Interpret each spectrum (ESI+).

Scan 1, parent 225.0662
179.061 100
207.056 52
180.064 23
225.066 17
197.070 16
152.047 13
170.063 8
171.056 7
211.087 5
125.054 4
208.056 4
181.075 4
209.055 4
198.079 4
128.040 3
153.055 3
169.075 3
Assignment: Best structure, with high confidence: phenazine-1-carboxylic acid, O=C(O)c1cccc2nc3ccccc3nc12 (C13H8N2O2, [M+H]+). Class: Diazanaphthalenes. RT = 3.0 min.
Chance of each structure for C13H8N2O2 [M+H]+: 0.96 phenazine-1-carboxylic acid, O=C(O)c1cccc2nc3ccccc3nc12; 0.04 none of these
Peak assignments: 225.066 C13H9N2O2+ (precursor); 207.056 C13H7N2O+ (H2O lost); 197.070 C12H9N2O+ (CO lost); 181.075 C12H9N2+ (CO2 lost); 179.061 C12H7N2+ (CH2O2 lost); 171.056 C10H7N2O+ (C3H2O lost)

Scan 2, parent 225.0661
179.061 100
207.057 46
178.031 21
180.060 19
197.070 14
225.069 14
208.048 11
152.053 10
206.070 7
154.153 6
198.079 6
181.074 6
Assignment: Best structure, with high confidence: phenazine-1-carboxylic acid, O=C(O)c1cccc2nc3ccccc3nc12 (C13H8N2O2, [M+H]+). Class: Diazanaphthalenes. RT = 2.8 min.
Chance of each structure for C13H8N2O2 [M+H]+: 0.92 phenazine-1-carboxylic acid, O=C(O)c1cccc2nc3ccccc3nc12; 0.08 none of these
Peak assignments: 207.057 C13H7N2O+ (H2O lost); 197.070 C12H9N2O+ (CO lost); 179.061 C12H7N2+ (CH2O2 lost)

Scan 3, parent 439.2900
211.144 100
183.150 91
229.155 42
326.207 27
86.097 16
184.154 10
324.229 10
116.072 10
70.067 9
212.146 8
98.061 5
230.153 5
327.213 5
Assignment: C22H39N4O5+; most likely C22H38N4O5 as [M+H]+. No structure assigned. Class: Polypeptides. RT = 2.7 min.
Chance of each structure for C22H38N4O5 [M+H]+: 0.07 CC(C)CC(N)C(=O)N1CCCC1C(=O)NC(CC(C)C)C(=O)N1CCCC1C(=O)O (in silico); 0.04 CCC(C)C(N)C(=O)N1CCCC1C(=O)NC(CC(C)C)C(=O)N1CCCC1C(=O)O (in silico); 0.03 CCC(C)C(NC(=O)C1CCCN1C(=O)C(N)CC(C)C)C(=O)N1CCCC1C(=O)O (in silico); 0.86 none of these
Peak assignments: 326.207 C16H28N3O4+; 324.229 C17H30N3O3+; 230.153 C15H20NO+; 229.155 C11H21N2O3+; 211.144 C11H19N2O2+; 183.150 C10H19N2O+; 116.072 C5H10NO2+; 98.061 C5H8NO+; 86.097 C5H12N+; 70.067 C4H8N+

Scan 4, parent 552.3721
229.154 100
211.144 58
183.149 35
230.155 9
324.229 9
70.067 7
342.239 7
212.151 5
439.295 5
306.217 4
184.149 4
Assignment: C28H50N5O6+; most likely C28H49N5O6 as [M+H]+. No structure assigned. RT = 3.0 min.
Chance of each structure for C28H49N5O6 [M+H]+: 0.33 CC(C)CC(N)C(=O)N1CCCC1C(=O)NC(CC(C)C)C(=O)N1CCCC1C(=O)NC(CC(C)C)C(=O)O; 0.10 CCC(C)C(N)C(=O)N1CCCC1C(=O)NC(C(=O)N1CCCC1C(=O)NC(C(=O)O)C(C)CC)C(C)CC (in silico); 0.57 none of these
Peak assignments: 324.229 C17H30N3O3+; 306.217 C17H28N3O2+; 229.154 C11H21N2O3+; 212.151 C9H18N5O+; 211.144 C11H19N2O2+; 183.149 C10H19N2O+

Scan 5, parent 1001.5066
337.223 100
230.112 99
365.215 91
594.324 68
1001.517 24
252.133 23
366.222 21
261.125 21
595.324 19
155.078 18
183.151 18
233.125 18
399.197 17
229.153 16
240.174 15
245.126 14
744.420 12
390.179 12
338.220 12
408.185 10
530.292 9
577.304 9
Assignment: C50H69N10O12+; most likely C50H68N10O12 as [M+H]+. No structure assigned. Class: Carboxylic acids and derivatives. RT = 2.8 min.
Peak assignments: 1001.517 C50H69N10O12+ (precursor); 240.174 C17H22N+; 183.151 C10H19N2O+

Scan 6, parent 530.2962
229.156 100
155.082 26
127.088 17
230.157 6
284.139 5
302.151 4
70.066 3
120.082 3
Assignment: C27H40N5O6+; most likely C27H39N5O6 as [M+H]+. No structure assigned. Class: Polypeptides. RT = 2.8 min.
Chance of each structure for C27H39N5O6 [M+H]+: 0.49 CCC(C)C(NC(=O)C1CCCN1C(=O)C(Cc1ccccc1)NC(=O)C1CCCN1C(=O)CN)C(=O)O; 0.21 CC(C)CC(NC(=O)C1CCCN1C(=O)C(Cc1ccccc1)NC(=O)C1CCCN1C(=O)CN)C(=O)O; 0.30 none of these
Peak assignments: 284.139 C16H18N3O2+; 155.082 C7H11N2O2+; 127.088 C6H11N2O+

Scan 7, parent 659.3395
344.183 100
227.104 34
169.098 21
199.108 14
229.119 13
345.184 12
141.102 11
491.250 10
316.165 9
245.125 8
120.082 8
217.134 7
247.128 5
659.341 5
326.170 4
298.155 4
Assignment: C32H47N6O9+; most likely C32H46N6O9 as [M+H]+. No structure assigned. Class: Carboxylic acids and derivatives. RT = 2.7 min.
Chance of each structure for C32H46N6O9 [M+H]+: 0.23 CC(N)C(=O)N1CCCC1C(=O)NC(Cc1ccccc1)C(=O)N1CCCC1C(=O)NC(CCC(=O)O)C(=O)NC(C(=O)O)C(C)C (in silico); 0.77 none of these
Peak assignments: 659.341 C32H47N6O9+ (precursor); 298.155 C17H20N3O2+; 245.125 C9H17N4O4+; 217.134 C13H17N2O+; 199.108 C9H15N2O3+; 169.098 C8H13N2O2+; 141.102 C7H13N2O+; 120.082 C8H10N+

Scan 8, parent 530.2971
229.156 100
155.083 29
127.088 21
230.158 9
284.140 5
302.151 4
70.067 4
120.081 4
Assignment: C27H40N5O6+; most likely C27H39N5O6 as [M+H]+. No structure assigned. RT = 2.9 min.
Chance of each structure for C27H39N5O6 [M+H]+: 0.49 CCC(C)C(NC(=O)C1CCCN1C(=O)C(Cc1ccccc1)NC(=O)C1CCCN1C(=O)CN)C(=O)O; 0.21 CC(C)CC(NC(=O)C1CCCN1C(=O)C(Cc1ccccc1)NC(=O)C1CCCN1C(=O)CN)C(=O)O; 0.30 none of these
Peak assignments: 302.151 C16H20N3O3+; 229.156 C11H21N2O3+; 155.083 C7H11N2O2+; 127.088 C6H11N2O+; 120.081 C8H10N+

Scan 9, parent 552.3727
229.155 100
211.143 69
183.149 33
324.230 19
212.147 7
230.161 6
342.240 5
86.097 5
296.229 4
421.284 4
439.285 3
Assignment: C28H50N5O6+; most likely C28H49N5O6 as [M+H]+. No structure assigned. Class: Carboxylic acids and derivatives. RT = 3.0 min.
Chance of each structure for C28H49N5O6 [M+H]+: 0.33 CC(C)CC(N)C(=O)N1CCCC1C(=O)NC(CC(C)C)C(=O)N1CCCC1C(=O)NC(CC(C)C)C(=O)O; 0.10 CCC(C)C(N)C(=O)N1CCCC1C(=O)NC(C(=O)N1CCCC1C(=O)NC(C(=O)O)C(C)CC)C(C)CC (in silico); 0.57 none of these
Peak assignments: 324.230 C17H30N3O3+; 296.229 C11H30N5O4+; 229.155 C11H21N2O3+; 211.143 C11H19N2O2+; 183.149 C10H19N2O+; 86.097 C5H12N+

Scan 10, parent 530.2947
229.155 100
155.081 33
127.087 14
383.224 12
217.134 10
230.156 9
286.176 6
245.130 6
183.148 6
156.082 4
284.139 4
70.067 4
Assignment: C27H40N5O6+; most likely C27H39N5O6 as [M+H]+. No structure assigned. RT = 2.7 min.
Chance of each structure for C27H39N5O6 [M+H]+: 0.49 CCC(C)C(NC(=O)C1CCCN1C(=O)C(Cc1ccccc1)NC(=O)C1CCCN1C(=O)CN)C(=O)O; 0.21 CC(C)CC(NC(=O)C1CCCN1C(=O)C(Cc1ccccc1)NC(=O)C1CCCN1C(=O)CN)C(=O)O; 0.30 none of these
Peak assignments: 286.176 C13H24N3O4+; 229.155 C11H21N2O3+; 217.134 C13H17N2O+; 155.081 C7H11N2O2+; 127.087 C6H11N2O+

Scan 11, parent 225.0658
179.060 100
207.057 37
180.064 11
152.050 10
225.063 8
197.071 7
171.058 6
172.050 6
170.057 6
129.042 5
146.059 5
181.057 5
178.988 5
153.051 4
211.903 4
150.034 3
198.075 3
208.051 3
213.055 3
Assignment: Best structure, with high confidence: phenazine-1-carboxylic acid, O=C(O)c1cccc2nc3ccccc3nc12 (C13H8N2O2, [M+H]+). Class: Diazanaphthalenes. RT = 2.9 min.
Chance of each structure for C13H8N2O2 [M+H]+: 0.92 phenazine-1-carboxylic acid, O=C(O)c1cccc2nc3ccccc3nc12; 0.08 none of these
Peak assignments: 225.063 C13H9N2O2+ (precursor); 207.057 C13H7N2O+ (H2O lost); 197.071 C12H9N2O+ (CO lost); 179.060 C12H7N2+ (CH2O2 lost); 152.050 C11H6N+ (C2H3NO2 lost)

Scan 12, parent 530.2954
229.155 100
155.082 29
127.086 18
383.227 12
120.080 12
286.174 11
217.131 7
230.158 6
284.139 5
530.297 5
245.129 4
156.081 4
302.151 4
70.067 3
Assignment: C27H40N5O6+; most likely C27H39N5O6 as [M+H]+. No structure assigned. Class: Polypeptides. RT = 2.8 min.
Chance of each structure for C27H39N5O6 [M+H]+: 0.49 CCC(C)C(NC(=O)C1CCCN1C(=O)C(Cc1ccccc1)NC(=O)C1CCCN1C(=O)CN)C(=O)O; 0.21 CC(C)CC(NC(=O)C1CCCN1C(=O)C(Cc1ccccc1)NC(=O)C1CCCN1C(=O)CN)C(=O)O; 0.30 none of these
Peak assignments: 530.297 C27H40N5O6+ (precursor); 245.129 C14H17N2O2+; 229.155 C11H21N2O3+; 156.081 C11H10N+; 155.082 C7H11N2O2+; 127.086 C6H11N2O+; 120.080 C8H10N+

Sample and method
Organism or sample type: Pseudomonas aeruginosa
MS platform: microTOF LC
Study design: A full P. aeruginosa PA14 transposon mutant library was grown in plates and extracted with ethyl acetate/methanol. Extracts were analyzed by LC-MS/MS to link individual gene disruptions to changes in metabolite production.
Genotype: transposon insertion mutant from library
Extract: ethyl acetate/methanol
Strain: PA14
Study: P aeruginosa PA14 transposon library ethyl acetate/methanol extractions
Tags: proteomics
